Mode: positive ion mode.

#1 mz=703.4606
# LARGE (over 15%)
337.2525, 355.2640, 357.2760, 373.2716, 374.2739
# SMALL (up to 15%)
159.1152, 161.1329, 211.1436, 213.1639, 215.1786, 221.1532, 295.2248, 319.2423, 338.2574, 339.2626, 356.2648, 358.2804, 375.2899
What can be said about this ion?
No confident match or formula. RT 5.4 min.

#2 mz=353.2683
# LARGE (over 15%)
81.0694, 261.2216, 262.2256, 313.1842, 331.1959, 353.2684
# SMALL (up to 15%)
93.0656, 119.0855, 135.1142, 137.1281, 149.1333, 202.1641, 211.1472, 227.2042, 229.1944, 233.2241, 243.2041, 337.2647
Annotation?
The ion is C21H37O4+. RT 5.5 min.
Annotated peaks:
- 81.0694 = C6H9+
- 119.0855 = C9H11+
- 233.2241 = C17H29+ loss of C4H8O4
- 261.2216 = C18H29O+ loss of C3H8O3
- 353.2684 = C21H37O4+ precursor

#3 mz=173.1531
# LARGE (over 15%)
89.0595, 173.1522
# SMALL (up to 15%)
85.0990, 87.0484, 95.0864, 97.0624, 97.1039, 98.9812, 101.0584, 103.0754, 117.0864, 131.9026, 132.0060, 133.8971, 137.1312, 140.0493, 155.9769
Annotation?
C10H21O2+; most likely C10H20O2 as [M+H]+. No structure assigned. RT 5.5 min.
Chance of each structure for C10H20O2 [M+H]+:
- Capric acid, CCCCCCCCCC(=O)O 39%
- Hexyl butyrate, CCCCCCOC(=O)CCC 4%
- not listed 57%
Annotated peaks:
- 101.0584 = C5H9O2+ loss of C5H12
- 103.0754 = C5H11O2+ loss of C5H10
- 137.1312 = C10H17+ loss of 2 H2O
- 173.1522 = C10H21O2+ precursor

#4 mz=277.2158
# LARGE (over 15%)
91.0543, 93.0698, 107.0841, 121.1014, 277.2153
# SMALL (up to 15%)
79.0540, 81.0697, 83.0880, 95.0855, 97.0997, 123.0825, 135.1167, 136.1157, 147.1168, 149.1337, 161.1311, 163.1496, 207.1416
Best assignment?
The ion is C18H29O2+. RT 5.6 min.
Annotated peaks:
- 79.0540 = C6H7+ loss of C12H22O2
- 81.0697 = C6H9+ loss of C12H20O2
- 91.0543 = C7H7+ loss of C11H22O2
- 93.0698 = C7H9+ loss of C11H20O2
- 95.0855 = C7H11+ loss of C11H18O2
- 97.0997 = C7H13+ loss of C11H16O2
- 107.0841 = C8H11+ loss of C10H18O2
- 121.1014 = C9H13+ loss of C9H16O2
- 135.1167 = C10H15+ loss of C8H14O2
- 147.1168 = C11H15+ loss of C7H14O2
- 161.1311 = C12H17+ loss of C6H12O2
- 277.2153 = C18H29O2+ precursor

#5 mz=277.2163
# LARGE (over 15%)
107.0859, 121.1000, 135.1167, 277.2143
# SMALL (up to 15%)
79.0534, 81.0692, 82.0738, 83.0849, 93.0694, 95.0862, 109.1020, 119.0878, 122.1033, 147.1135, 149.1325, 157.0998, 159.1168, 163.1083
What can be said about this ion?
The ion is C18H29O2+. RT 5.6 min.
Annotated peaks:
- 79.0534 = C6H7+ loss of C12H22O2
- 81.0692 = C6H9+ loss of C12H20O2
- 83.0849 = C6H11+ loss of C12H18O2
- 93.0694 = C7H9+ loss of C11H20O2
- 95.0862 = C7H11+ loss of C11H18O2
- 107.0859 = C8H11+ loss of C10H18O2
- 109.1020 = C8H13+ loss of C10H16O2
- 121.1000 = C9H13+ loss of C9H16O2
- 135.1167 = C10H15+ loss of C8H14O2
- 149.1325 = C11H17+ loss of C7H12O2
- 159.1168 = C12H15+ loss of C6H14O2
- 277.2143 = C18H29O2+ precursor

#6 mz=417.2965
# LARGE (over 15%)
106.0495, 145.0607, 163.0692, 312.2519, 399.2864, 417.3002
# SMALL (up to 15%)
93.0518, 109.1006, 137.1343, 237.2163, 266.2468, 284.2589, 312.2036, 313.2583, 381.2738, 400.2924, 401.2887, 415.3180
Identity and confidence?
C21H41N2O6+; most likely C21H40N2O6 as [M+H]+. No structure assigned. RT 5.6 min.
Chance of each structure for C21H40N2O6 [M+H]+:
- CCCCCCCCCCCCCC(O)CC(=O)NCC(=O)NC(CO)C(=O)O (in silico) 20%
- CC(C)CCCCCCCCCCC(O)CC(=O)NCC(=O)NC(CO)C(=O)O (in silico) 4%
- not listed 76%
Annotated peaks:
- 106.0495 = C3H8NO3+
- 109.1006 = C8H13+
- 145.0607 = C5H9N2O3+
- 266.2468 = C17H32NO+ loss of C4H9NO5
- 284.2589 = C17H34NO2+ loss of C4H7NO4
- 312.2519 = C18H34NO3+ loss of C3H7NO3
- 381.2738 = C21H37N2O4+ loss of 2 H2O
- 399.2864 = C21H39N2O5+ loss of H2O

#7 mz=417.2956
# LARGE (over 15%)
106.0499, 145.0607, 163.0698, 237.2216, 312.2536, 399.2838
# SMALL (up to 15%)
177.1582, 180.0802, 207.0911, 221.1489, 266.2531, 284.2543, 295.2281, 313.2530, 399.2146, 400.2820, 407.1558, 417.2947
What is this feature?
C21H41N2O6+; most likely C21H40N2O6 as [M+H]+. No structure assigned. RT 5.7 min.
Chance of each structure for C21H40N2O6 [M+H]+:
- CCCCCCCCCCCCCC(O)CC(=O)NCC(=O)NC(CO)C(=O)O (in silico) 20%
- CC(C)CCCCCCCCCCC(O)CC(=O)NCC(=O)NC(CO)C(=O)O (in silico) 4%
- not listed 76%
Annotated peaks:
- 106.0499 = C3H8NO3+
- 145.0607 = C5H9N2O3+
- 163.0698 = C5H11N2O4+
- 177.1582 = C8H21N2O2+
- 180.0802 = C13H10N+
- 221.1489 = C9H21N2O4+ loss of C12H20O2
- 237.2216 = C16H29O+ loss of C5H12N2O5
- 312.2536 = C18H34NO3+ loss of C3H7NO3
- 399.2838 = C21H39N2O5+ loss of H2O
- 417.2947 = C21H41N2O6+ precursor

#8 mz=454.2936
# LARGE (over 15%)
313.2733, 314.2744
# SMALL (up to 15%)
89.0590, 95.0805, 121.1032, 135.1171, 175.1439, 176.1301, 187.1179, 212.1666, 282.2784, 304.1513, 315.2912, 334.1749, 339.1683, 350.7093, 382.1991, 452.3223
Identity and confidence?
LPE 16:0, C21H44NO7P, [M+H]+; lysophosphatidylethanolamine by its class-specific fragments. Branching and the place of the chain on the backbone are not determined. RT 5.7 min.
Annotated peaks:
- 89.0590 = C4H9O2+
- 135.1171 = C10H15+
- 282.2784 = C18H36NO+ loss of C3H9O6P
- 304.1513 = C10H27NO7P+ loss of C11H18
- 313.2733 = C19H37O3+ loss of C2H8NO4P
- 382.1991 = C16H33NO7P+ loss of C5H12

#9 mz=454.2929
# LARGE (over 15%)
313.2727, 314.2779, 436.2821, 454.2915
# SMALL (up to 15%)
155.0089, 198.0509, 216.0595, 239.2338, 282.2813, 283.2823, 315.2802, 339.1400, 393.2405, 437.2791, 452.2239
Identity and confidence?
[M+H]+ of LPE 16:0, C21H44NO7P (rule-based lipid annotation). RT 5.8 min.
Annotated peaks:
- 313.2727 = C19H37O3+ loss of C2H8NO4P
- 393.2405 = C19H38O6P+ loss of C2H7NO
- 436.2821 = C21H43NO6P+ loss of H2O
- 454.2915 = C21H45NO7P+ precursor

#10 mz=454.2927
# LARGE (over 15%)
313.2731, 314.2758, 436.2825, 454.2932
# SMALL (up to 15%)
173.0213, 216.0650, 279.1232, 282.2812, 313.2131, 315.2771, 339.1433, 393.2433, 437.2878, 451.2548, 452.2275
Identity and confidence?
lysophosphatidylethanolamine; LPE 16:0; C21H44NO7P; [M+H]+. RT 5.8 min.
Annotated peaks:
- 313.2731 = C19H37O3+ loss of C2H8NO4P
- 436.2825 = C21H43NO6P+ loss of H2O
- 454.2932 = C21H45NO7P+ precursor

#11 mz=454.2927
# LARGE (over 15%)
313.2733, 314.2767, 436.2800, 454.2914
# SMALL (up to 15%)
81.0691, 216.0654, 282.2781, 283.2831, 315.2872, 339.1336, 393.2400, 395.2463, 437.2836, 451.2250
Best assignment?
Fragments are those of a lysophosphatidylethanolamine. Mass fits LPE 16:0, C21H44NO7P, as [M+H]+. RT 5.8 min.
Annotated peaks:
- 282.2781 = C18H36NO+ loss of C3H9O6P
- 313.2733 = C19H37O3+ loss of C2H8NO4P
- 315.2872 = C19H39O3+ loss of C2H6NO4P
- 393.2400 = C19H38O6P+ loss of C2H7NO
- 436.2800 = C21H43NO6P+ loss of H2O
- 454.2914 = C21H45NO7P+ precursor

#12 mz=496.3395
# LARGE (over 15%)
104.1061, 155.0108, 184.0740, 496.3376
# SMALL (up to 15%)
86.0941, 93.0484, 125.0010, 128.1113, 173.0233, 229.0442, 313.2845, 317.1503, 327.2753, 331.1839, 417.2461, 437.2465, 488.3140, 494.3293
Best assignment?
Lipid: LPC 16:0 (C24H50NO7P, [M+H]+). RT 5.8 min.
Annotated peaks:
- 104.1061 = C5H14NO+
- 155.0108 = C3H8O5P+
- 496.3376 = C24H51NO7P+ precursor

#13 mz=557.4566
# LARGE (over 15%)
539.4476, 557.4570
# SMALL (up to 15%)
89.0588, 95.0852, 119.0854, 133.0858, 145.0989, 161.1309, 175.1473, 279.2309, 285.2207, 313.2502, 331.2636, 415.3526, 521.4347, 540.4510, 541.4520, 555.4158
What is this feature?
The ion is C36H61O4+. RT 5.9 min.
Annotated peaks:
- 95.0852 = C7H11+
- 119.0854 = C9H11+
- 161.1309 = C12H17+
- 175.1473 = C13H19+
- 279.2309 = C18H31O2+
- 285.2207 = C20H29O+
- 313.2502 = C22H33O+
- 331.2636 = C22H35O2+
- 521.4347 = C36H57O2+ loss of 2 H2O
- 539.4476 = C36H59O3+ loss of H2O
- 557.4570 = C36H61O4+ precursor

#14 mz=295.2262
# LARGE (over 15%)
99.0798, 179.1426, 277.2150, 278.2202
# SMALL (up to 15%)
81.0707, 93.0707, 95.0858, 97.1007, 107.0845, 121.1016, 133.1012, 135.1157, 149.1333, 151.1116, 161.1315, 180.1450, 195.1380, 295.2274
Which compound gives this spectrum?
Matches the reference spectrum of FA 18:3;O: C18H30O3, ion [M+H]+. RT 6.0 min.
Annotated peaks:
- 81.0707 = C6H9+
- 93.0707 = C7H9+
- 95.0858 = C7H11+
- 99.0798 = C6H11O+ loss of C12H20O2
- 107.0845 = C8H11+ loss of C10H20O3
- 121.1016 = C9H13+ loss of C9H18O3
- 133.1012 = C10H13+ loss of C8H18O3
- 135.1157 = C10H15+ loss of C8H16O3
- 151.1116 = C10H15O+ loss of C8H16O2
- 161.1315 = C12H17+ loss of C6H14O3
- 179.1426 = C12H19O+ loss of C6H12O2
- 195.1380 = C12H19O2+ loss of C6H12O
- 277.2150 = C18H29O2+ loss of H2O
- 295.2274 = C18H31O3+ precursor

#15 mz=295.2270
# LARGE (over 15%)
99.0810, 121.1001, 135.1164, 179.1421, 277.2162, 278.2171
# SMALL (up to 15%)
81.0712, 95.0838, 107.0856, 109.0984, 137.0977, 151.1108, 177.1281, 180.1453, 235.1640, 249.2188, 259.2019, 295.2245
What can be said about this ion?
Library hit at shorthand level: FA 18:3;O | C18H30O3 | [M+H]+. RT 6.0 min.
Annotated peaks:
- 99.0810 = C6H11O+ loss of C12H20O2
- 107.0856 = C8H11+ loss of C10H20O3
- 121.1001 = C9H13+ loss of C9H18O3
- 135.1164 = C10H15+ loss of C8H16O3
- 151.1108 = C10H15O+ loss of C8H16O2
- 177.1281 = C12H17O+ loss of C6H14O2
- 179.1421 = C12H19O+ loss of C6H12O2
- 277.2162 = C18H29O2+ loss of H2O
- 295.2245 = C18H31O3+ precursor

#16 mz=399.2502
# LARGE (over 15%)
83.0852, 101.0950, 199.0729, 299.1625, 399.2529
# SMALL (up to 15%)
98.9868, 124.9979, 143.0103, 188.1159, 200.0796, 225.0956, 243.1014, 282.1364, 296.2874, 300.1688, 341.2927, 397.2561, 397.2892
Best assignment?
Tentative: Tri(butoxyethyl)phosphate (C18H39O7P, [M+H]+), CCCCOCCOP(=O)(OCCOCCCC)OCCOCCCC, or a close isomer. RT 6.1 min.
Annotated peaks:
- 83.0852 = C6H11+
- 101.0950 = C6H13O+
- 143.0103 = C2H8O5P+
- 199.0729 = C6H16O5P+
- 299.1625 = C12H28O6P+ loss of C6H12O
- 399.2529 = C18H40O7P+ precursor

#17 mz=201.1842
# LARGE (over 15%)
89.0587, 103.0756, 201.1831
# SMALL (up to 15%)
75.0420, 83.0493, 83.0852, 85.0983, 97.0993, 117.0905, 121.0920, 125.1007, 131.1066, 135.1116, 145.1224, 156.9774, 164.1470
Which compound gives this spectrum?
The ion is C12H25O2+. RT 6.2 min.
Annotated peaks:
- 83.0493 = C5H7O+ loss of C7H18O
- 83.0852 = C6H11+ loss of C6H14O2
- 103.0756 = C5H11O2+ loss of C7H14
- 117.0905 = C6H13O2+ loss of C6H12
- 131.1066 = C7H15O2+ loss of C5H10
- 145.1224 = C8H17O2+ loss of C4H8
- 201.1831 = C12H25O2+ precursor

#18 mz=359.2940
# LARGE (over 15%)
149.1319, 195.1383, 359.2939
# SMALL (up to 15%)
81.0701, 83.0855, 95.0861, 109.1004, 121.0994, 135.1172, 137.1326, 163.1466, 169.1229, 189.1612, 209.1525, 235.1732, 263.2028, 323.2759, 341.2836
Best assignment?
The ion is C24H39O2+. RT 6.2 min.
Annotated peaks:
- 81.0701 = C6H9+
- 83.0855 = C6H11+
- 95.0861 = C7H11+
- 109.1004 = C8H13+
- 135.1172 = C10H15+
- 137.1326 = C10H17+
- 149.1319 = C11H17+
- 163.1466 = C12H19+ loss of C12H20O2
- 169.1229 = C10H17O2+ loss of C14H22
- 195.1383 = C12H19O2+ loss of C12H20
- 209.1525 = C13H21O2+ loss of C11H18
- 341.2836 = C24H37O+ loss of H2O
- 359.2939 = C24H39O2+ precursor

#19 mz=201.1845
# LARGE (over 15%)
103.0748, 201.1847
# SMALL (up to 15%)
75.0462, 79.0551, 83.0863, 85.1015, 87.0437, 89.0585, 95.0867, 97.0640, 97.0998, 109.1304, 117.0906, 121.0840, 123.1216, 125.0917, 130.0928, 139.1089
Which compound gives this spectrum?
The ion is C12H25O2+. RT 6.3 min.
Annotated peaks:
- 79.0551 = C6H7+ loss of C6H18O2
- 83.0863 = C6H11+ loss of C6H14O2
- 85.1015 = C6H13+ loss of C6H12O2
- 87.0437 = C4H7O2+ loss of C8H18
- 97.0640 = C6H9O+ loss of C6H16O
- 97.0998 = C7H13+ loss of C5H12O2
- 103.0748 = C5H11O2+ loss of C7H14
- 117.0906 = C6H13O2+ loss of C6H12
- 201.1847 = C12H25O2+ precursor

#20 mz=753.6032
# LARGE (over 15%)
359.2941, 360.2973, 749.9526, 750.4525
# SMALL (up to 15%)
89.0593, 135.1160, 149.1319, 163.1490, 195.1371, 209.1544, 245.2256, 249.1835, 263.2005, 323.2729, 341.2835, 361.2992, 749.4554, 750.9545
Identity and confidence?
The ion is C48H81O6+. RT 6.3 min.
Annotated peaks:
- 135.1160 = C10H15+
- 149.1319 = C11H17+
- 195.1371 = C12H19O2+
- 209.1544 = C13H21O2+
- 245.2256 = C18H29+
- 249.1835 = C16H25O2+
- 263.2005 = C17H27O2+
- 323.2729 = C24H35+
- 341.2835 = C24H37O+
- 359.2941 = C24H39O2+

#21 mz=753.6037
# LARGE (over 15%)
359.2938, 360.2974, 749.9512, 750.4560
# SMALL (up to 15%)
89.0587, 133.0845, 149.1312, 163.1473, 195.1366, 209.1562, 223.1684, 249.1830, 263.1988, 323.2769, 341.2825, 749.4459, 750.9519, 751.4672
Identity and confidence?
The ion is C48H81O6+. Class: Steroids and steroid derivatives. RT 6.3 min.
Annotated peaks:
- 149.1312 = C11H17+
- 163.1473 = C12H19+
- 195.1366 = C12H19O2+
- 223.1684 = C14H23O2+
- 249.1830 = C16H25O2+
- 263.1988 = C17H27O2+
- 341.2825 = C24H37O+
- 359.2938 = C24H39O2+

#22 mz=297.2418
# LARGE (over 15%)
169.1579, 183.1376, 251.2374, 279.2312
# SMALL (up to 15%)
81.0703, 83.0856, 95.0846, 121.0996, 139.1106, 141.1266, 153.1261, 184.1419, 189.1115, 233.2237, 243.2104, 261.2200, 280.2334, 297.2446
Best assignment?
The ion is C18H33O3+. RT 6.4 min.
Annotated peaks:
- 81.0703 = C6H9+
- 83.0856 = C6H11+
- 95.0846 = C7H11+
- 121.0996 = C9H13+ loss of C9H20O3
- 139.1106 = C9H15O+ loss of C9H18O2
- 141.1266 = C9H17O+ loss of C9H16O2
- 153.1261 = C10H17O+ loss of C8H16O2
- 169.1579 = C11H21O+ loss of C7H12O2
- 183.1376 = C11H19O2+ loss of C7H14O
- 243.2104 = C18H27+ loss of 3 H2O
- 251.2374 = C17H31O+ loss of CH2O2
- 261.2200 = C18H29O+ loss of 2 H2O
- 279.2312 = C18H31O2+ loss of H2O
- 297.2446 = C18H33O3+ precursor

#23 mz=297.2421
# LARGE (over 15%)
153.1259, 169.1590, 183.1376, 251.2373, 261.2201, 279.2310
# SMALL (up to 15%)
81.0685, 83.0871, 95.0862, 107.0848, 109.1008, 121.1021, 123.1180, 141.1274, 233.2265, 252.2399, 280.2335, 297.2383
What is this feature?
The ion is C18H33O3+. RT 6.4 min.
Annotated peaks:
- 81.0685 = C6H9+
- 95.0862 = C7H11+
- 107.0848 = C8H11+ loss of C10H22O3
- 109.1008 = C8H13+ loss of C10H20O3
- 141.1274 = C9H17O+ loss of C9H16O2
- 153.1259 = C10H17O+ loss of C8H16O2
- 169.1590 = C11H21O+ loss of C7H12O2
- 183.1376 = C11H19O2+ loss of C7H14O
- 233.2265 = C17H29+ loss of CH2O2 + H2O
- 251.2373 = C17H31O+ loss of CH2O2
- 261.2201 = C18H29O+ loss of 2 H2O
- 279.2310 = C18H31O2+ loss of H2O
- 297.2383 = C18H33O3+ precursor

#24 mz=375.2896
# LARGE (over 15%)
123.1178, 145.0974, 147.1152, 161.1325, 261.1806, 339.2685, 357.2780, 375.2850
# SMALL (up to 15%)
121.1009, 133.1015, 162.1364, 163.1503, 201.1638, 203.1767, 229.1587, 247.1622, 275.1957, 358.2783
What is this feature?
The ion is C24H39O3+. RT 6.4 min.
Chance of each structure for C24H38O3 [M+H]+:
- CC1CCC(=O)OC12CCC1C3CCC4CC(O)CCC4(C)C3CCC12C 6%
- CC(CCC(=O)O)C1CCC2C3CCC4CCCCC4(C)C3CC(=O)C12C 5%
- not listed 89%
Annotated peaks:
- 121.1009 = C9H13+
- 133.1015 = C10H13+
- 147.1152 = C11H15+
- 161.1325 = C12H17+
- 201.1638 = C15H21+ loss of C9H18O3
- 229.1587 = C16H21O+ loss of C8H18O2
- 339.2685 = C24H35O+ loss of 2 H2O
- 357.2780 = C24H37O2+ loss of H2O
- 375.2850 = C24H39O3+ precursor

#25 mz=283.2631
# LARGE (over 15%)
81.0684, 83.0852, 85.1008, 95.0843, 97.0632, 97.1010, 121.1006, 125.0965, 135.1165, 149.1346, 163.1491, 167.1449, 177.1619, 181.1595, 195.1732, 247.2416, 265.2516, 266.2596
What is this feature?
The ion is C18H35O2+. RT 6.4 min.
Annotated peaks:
- 83.0852 = C6H11+
- 85.1008 = C6H13+ loss of C12H22O2
- 95.0843 = C7H11+ loss of C11H24O2
- 97.1010 = C7H13+ loss of C11H22O2
- 121.1006 = C9H13+ loss of C9H22O2
- 125.0965 = C8H13O+ loss of C10H22O
- 135.1165 = C10H15+ loss of C8H20O2
- 195.1732 = C13H23O+ loss of C5H12O
- 247.2416 = C18H31+ loss of 2 H2O
- 265.2516 = C18H33O+ loss of H2O

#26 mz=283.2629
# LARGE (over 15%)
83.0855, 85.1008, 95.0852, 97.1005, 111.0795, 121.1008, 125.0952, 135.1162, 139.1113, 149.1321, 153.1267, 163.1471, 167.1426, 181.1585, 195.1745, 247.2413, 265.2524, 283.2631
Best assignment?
The ion is C18H35O2+. RT 6.4 min.
Annotated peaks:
- 83.0855 = C6H11+
- 85.1008 = C6H13+ loss of C12H22O2
- 95.0852 = C7H11+ loss of C11H24O2
- 97.1005 = C7H13+ loss of C11H22O2
- 111.0795 = C7H11O+ loss of C11H24O
- 121.1008 = C9H13+ loss of C9H22O2
- 125.0952 = C8H13O+ loss of C10H22O
- 135.1162 = C10H15+ loss of C8H20O2
- 139.1113 = C9H15O+ loss of C9H20O
- 149.1321 = C11H17+ loss of C7H18O2
- 153.1267 = C10H17O+ loss of C8H18O
- 167.1426 = C11H19O+ loss of C7H16O
- 181.1585 = C12H21O+ loss of C6H14O
- 195.1745 = C13H23O+ loss of C5H12O
- 247.2413 = C18H31+ loss of 2 H2O
- 265.2524 = C18H33O+ loss of H2O
- 283.2631 = C18H35O2+ precursor

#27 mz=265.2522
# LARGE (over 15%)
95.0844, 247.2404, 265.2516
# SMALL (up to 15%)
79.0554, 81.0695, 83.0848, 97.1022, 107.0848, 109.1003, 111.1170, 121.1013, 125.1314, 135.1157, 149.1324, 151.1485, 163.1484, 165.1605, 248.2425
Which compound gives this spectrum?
The ion is C18H33O+. Class: Fatty Acyls. RT 6.4 min.
Annotated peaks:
- 81.0695 = C6H9+ loss of C12H24O
- 83.0848 = C6H11+ loss of C12H22O
- 95.0844 = C7H11+ loss of C11H22O
- 107.0848 = C8H11+ loss of C10H22O
- 109.1003 = C8H13+ loss of C10H20O
- 111.1170 = C8H15+ loss of C10H18O
- 121.1013 = C9H13+ loss of C9H20O
- 125.1314 = C9H17+ loss of C9H16O
- 135.1157 = C10H15+ loss of C8H18O
- 149.1324 = C11H17+ loss of C7H16O
- 151.1485 = C11H19+ loss of C7H14O
- 163.1484 = C12H19+ loss of C6H14O
- 247.2404 = C18H31+ loss of H2O
- 265.2516 = C18H33O+ precursor

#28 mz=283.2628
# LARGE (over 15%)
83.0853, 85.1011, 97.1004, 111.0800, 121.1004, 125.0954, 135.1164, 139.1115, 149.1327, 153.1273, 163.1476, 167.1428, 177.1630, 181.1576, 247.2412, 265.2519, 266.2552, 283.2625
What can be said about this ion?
The ion is C18H35O2+. RT 6.5 min.
Annotated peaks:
- 83.0853 = C6H11+
- 85.1011 = C6H13+ loss of C12H22O2
- 97.1004 = C7H13+ loss of C11H22O2
- 111.0800 = C7H11O+ loss of C11H24O
- 121.1004 = C9H13+ loss of C9H22O2
- 125.0954 = C8H13O+ loss of C10H22O
- 135.1164 = C10H15+ loss of C8H20O2
- 139.1115 = C9H15O+ loss of C9H20O
- 149.1327 = C11H17+ loss of C7H18O2
- 153.1273 = C10H17O+ loss of C8H18O
- 167.1428 = C11H19O+ loss of C7H16O
- 181.1576 = C12H21O+ loss of C6H14O
- 247.2412 = C18H31+ loss of 2 H2O
- 265.2519 = C18H33O+ loss of H2O
- 283.2625 = C18H35O2+ precursor

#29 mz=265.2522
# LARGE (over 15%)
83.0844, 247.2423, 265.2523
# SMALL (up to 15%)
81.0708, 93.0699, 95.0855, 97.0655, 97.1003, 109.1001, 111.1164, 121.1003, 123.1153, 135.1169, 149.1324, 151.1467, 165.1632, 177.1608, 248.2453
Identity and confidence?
The ion is C18H33O+. Class: Fatty Acyls. RT 6.5 min.
Annotated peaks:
- 83.0844 = C6H11+ loss of C12H22O
- 93.0699 = C7H9+ loss of C11H24O
- 95.0855 = C7H11+ loss of C11H22O
- 97.0655 = C6H9O+ loss of C12H24
- 97.1003 = C7H13+ loss of C11H20O
- 109.1001 = C8H13+ loss of C10H20O
- 111.1164 = C8H15+ loss of C10H18O
- 121.1003 = C9H13+ loss of C9H20O
- 123.1153 = C9H15+ loss of C9H18O
- 135.1169 = C10H15+ loss of C8H18O
- 149.1324 = C11H17+ loss of C7H16O
- 151.1467 = C11H19+ loss of C7H14O
- 165.1632 = C12H21+ loss of C6H12O
- 247.2423 = C18H31+ loss of H2O
- 265.2523 = C18H33O+ precursor

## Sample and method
Species: Homo sapiens
Mass spectrometer: maXis impact HD
Sample: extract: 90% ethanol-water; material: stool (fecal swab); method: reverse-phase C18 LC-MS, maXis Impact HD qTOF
Project: American Gut Phase 1 - Metabolomics
Repository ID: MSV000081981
